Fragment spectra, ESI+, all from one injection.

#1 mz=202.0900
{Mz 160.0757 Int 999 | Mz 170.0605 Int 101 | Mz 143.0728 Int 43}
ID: Unknown. Retention 150 s.

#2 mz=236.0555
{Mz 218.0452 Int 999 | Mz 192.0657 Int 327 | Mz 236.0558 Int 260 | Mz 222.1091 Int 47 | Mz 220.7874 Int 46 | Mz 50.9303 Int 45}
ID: Likely formula C11H9NO5 ([M+H]+, ion C11H10NO5+). (p = 0.89). Retention 229 s.
Peaks: 192.0657 C10H10NO3+ (CO2 lost); 218.0452 C11H8NO4+ (H2O lost); 236.0558 C11H10NO5+ (precursor)

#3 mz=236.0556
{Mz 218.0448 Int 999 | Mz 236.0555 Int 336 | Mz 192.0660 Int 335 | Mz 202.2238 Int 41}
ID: Likely formula C11H9NO5 ([M+H]+, ion C11H10NO5+). (p = 0.87). Retention 189 s.
Peaks: 192.0660 C10H10NO3+ (CO2 lost); 218.0448 C11H8NO4+ (H2O lost); 236.0555 C11H10NO5+ (precursor)

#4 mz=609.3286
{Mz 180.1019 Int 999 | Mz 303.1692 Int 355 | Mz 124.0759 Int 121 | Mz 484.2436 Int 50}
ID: Likely formula C33H44N4O7 ([M+H]+, ion C33H45N4O7+). (p = 0.92). Retention 255 s.
Peaks: 124.0759 C7H10NO+; 180.1019 C10H14NO2+; 303.1692 C17H23N2O3+; 484.2436 C26H34N3O6+ (C7H11NO lost)
Candidates for C33H44N4O7 [M+H]+, with the chance of each: CCC1=C(C)C(Cc2[nH]c(Cc3[nH]c(CC4NC(=O)C(C)=C4CCO)c(C)c3CCC(=O)O)c(CCC(=O)O)c2C)NC1=O (0.30); CC=C1C(=O)NC(Cc2[nH]c(Cc3[nH]c(=CC4NC(=O)C(C)C4CC)c(=CO)c3CCC(=O)O)c(CCC(=O)O)c2C)C1C (0.05); none of these (0.65)

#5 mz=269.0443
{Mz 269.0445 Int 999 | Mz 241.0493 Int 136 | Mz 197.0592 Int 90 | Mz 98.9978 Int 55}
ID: The ion is C15H9O5+. (p = 0.94). Retention 254 s.
Peaks: 197.0592 C13H9O2+ (C2O3 lost); 241.0493 C14H9O4+ (CO lost); 269.0445 C15H9O5+ (precursor)
Candidates for C15H8O5 [M+H]+, with the chance of each: 9-oxofluorene-3,6-dicarboxylic acid, O=C(O)c1ccc2c(c1)-c1cc(C(=O)O)ccc1C2=O (0.11); 3,8-dihydroxy-[1]benzofuro[3,2-c]chromen-6-one, O=c1oc2cc(O)ccc2c2oc3ccc(O)cc3c12 (0.04); 4-formyloxy-9-oxofluorene-2-carboxylic acid, O=COc1cc(C(=O)O)cc2c1-c1ccccc1C2=O (0.04); none of these (0.81)

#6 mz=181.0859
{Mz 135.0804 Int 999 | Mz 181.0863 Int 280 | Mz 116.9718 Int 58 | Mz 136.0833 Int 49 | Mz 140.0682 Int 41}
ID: Likely formula C10H12O3 ([M+H]+, ion C10H13O3+). (p = 0.96). Retention 227 s.
Peaks: 135.0804 C9H11O+ (CH2O2 lost); 181.0863 C10H13O3+ (precursor)

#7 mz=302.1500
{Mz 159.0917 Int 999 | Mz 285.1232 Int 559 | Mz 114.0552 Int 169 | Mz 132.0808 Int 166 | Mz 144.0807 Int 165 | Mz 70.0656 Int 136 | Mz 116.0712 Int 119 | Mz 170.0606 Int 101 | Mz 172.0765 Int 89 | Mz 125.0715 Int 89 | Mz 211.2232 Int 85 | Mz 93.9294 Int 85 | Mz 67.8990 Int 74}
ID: trp-pro, NC(Cc1c[nH]c2ccccc12)C(=O)N1CCCC1C(=O)O or a close isomer (C16H19N3O3, [M+H]+). (p = 0.92). Retention 154 s.
Peaks: 70.0656 C4H8N+; 114.0552 C5H8NO2+ (C11H12N2O lost); 116.0712 C5H10NO2+ (C11H10N2O lost); 125.0715 C6H9N2O+ (C10H11NO2 lost); 132.0808 C9H10N+ (C7H10N2O3 lost); 144.0807 C10H10N+ (C6H10N2O3 lost); 159.0917 C10H11N2+ (C6H9NO3 lost); 170.0606 C11H8NO+ (C5H12N2O2 lost); 172.0765 C11H10NO+ (C5H10N2O2 lost); 285.1232 C16H17N2O3+ (NH3 lost)
Candidates for C16H19N3O3 [M+H]+, with the chance of each: trp-pro, NC(Cc1c[nH]c2ccccc12)C(=O)N1CCCC1C(=O)O (0.92); none of these (0.08)

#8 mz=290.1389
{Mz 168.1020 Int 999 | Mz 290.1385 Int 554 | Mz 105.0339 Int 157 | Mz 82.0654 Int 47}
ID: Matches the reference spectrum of Benzoylecgonine. Formula C16H19NO4, ion [M+H]+, structure CN1C2CCC1C(C(=O)O)C(OC(=O)c1ccccc1)C2. Regioisomers cannot be ruled out by MS2. Retention 152 s.
Peaks: 82.0654 C5H8N+; 105.0339 C7H5O+ benzoyl; 168.1020 C9H14NO2+ (*C1CC2CCC(C1C(=O)O)N2C); 290.1385 C16H20NO4+ (precursor)

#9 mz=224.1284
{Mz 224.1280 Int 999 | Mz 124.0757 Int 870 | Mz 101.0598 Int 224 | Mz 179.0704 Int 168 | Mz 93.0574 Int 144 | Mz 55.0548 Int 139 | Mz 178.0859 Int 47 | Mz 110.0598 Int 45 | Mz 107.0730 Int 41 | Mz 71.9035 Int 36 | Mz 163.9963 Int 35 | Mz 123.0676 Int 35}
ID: The ion is C12H18NO3+. (p = 1.00). Retention 175 s.
Peaks: 55.0548 C4H7+ (C8H11NO3 lost); 93.0574 C6H7N+•; 101.0598 C5H9O2+ (C7H9NO lost); 110.0598 C6H8NO+ (C6H10O2 lost); 124.0757 C7H10NO+ (C5H8O2 lost); 178.0859 C10H12NO2+ (C2H6O lost); 179.0704 C10H11O3+ (C2H7N lost); 224.1280 C12H18NO3+ (precursor)

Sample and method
Source: Rattus
Mass spectrometer: Q Exactive
Preparation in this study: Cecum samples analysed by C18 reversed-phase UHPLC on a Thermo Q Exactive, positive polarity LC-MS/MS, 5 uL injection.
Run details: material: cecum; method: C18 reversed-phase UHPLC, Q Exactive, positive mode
Dataset: SEED - Rat Cecum
Repository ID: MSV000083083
